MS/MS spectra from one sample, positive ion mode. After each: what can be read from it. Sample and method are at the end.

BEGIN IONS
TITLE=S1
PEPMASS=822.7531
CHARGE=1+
57.0700 544 C4H9+
69.0698 483 C5H9+
71.0855 600 C5H11+
81.0698 717 C6H9+
83.0855 412 C6H11+
85.1009 490 C6H13+
95.0853 999 C7H11+
97.1014 357 C7H13+
109.1010 587 C8H13+
549.4848 488 C35H65O4+
END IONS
Ion formula probably C51H100NO6+. tR 14.2 min. CE 30.

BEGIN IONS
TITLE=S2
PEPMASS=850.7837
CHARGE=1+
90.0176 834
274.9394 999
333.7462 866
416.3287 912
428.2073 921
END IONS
Unassigned. tR 14.4 min. CE 30.

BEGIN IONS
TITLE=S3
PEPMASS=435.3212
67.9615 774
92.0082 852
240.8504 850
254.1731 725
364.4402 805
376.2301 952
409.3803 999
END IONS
No confident match or formula. tR 14.5 min. CE 30.

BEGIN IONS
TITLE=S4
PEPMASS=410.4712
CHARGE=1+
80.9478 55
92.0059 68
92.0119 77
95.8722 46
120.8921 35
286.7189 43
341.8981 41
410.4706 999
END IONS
No annotation. tR 14.5 min. CE 30.

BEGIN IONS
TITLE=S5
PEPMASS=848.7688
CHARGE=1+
67.0542 422 C5H7+
81.0696 902 C6H9+
95.0853 999 C7H11+
109.1010 450 C8H13+
155.1613 384
532.2355 446
536.9977 417
549.4841 472
577.5214 401
818.8603 451
END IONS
C53H102NO6+; most likely C53H98O6 as [M+NH4]+. No structure assigned. Estimated probability 1.00. tR 14.6 min. CE 30.

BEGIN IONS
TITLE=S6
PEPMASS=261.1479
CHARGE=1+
57.0699 144 C4H9+
71.0855 147 C5H11+
149.0231 999 C8H5O3+
END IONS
Ion formula C16H21O3+; adduct and structure open. Likely class: Benzene and substituted derivatives. Estimated probability 1.00. tR 14.6 min. CE 30.

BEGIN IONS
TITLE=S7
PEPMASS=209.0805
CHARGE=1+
149.0230 999 C8H5O3+ (C3H8O lost)
END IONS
Ion formula C11H13O4+; adduct and structure open. Likely class: Benzene and substituted derivatives. Estimated probability 1.00. tR 14.7 min. CE 30.

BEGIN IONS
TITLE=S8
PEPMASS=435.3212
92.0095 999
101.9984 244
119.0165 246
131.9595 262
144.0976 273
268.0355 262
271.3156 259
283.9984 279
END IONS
Unassigned. tR 14.7 min. CE 30.

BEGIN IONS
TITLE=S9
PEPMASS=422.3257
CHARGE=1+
57.0698 105 C4H9+
71.0854 107 C5H11+
149.0229 999 C8H5O3+
167.0336 114 C8H7O4+
END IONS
C25H44NO4+; most likely C25H40O4 as [M+NH4]+. No structure assigned. Estimated probability 0.93. tR 14.7 min. CE 30.

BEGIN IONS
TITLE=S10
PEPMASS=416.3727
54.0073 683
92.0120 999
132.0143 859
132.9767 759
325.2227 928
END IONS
No confident match or formula. tR 14.9 min. CE 30.

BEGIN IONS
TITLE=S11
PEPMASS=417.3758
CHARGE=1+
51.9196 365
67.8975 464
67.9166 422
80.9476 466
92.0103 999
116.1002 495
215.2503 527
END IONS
No confident match or formula. tR 14.9 min. CE 30.

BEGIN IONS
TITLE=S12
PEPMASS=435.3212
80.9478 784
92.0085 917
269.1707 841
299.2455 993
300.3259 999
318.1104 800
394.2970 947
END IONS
No annotation. tR 14.9 min. CE 30.

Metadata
Sample origin: Mus musculus
Instrument: Thermo Q Exactive Orbitrap
Run details: treatment: odd-chain fatty acid mix (FA 15:0, FA 17:0); material: differentiated adipocytes (cultured cells); time: 96 h; dose: 100 uM; strain: 3T3-L1; genotype: wild type
Title: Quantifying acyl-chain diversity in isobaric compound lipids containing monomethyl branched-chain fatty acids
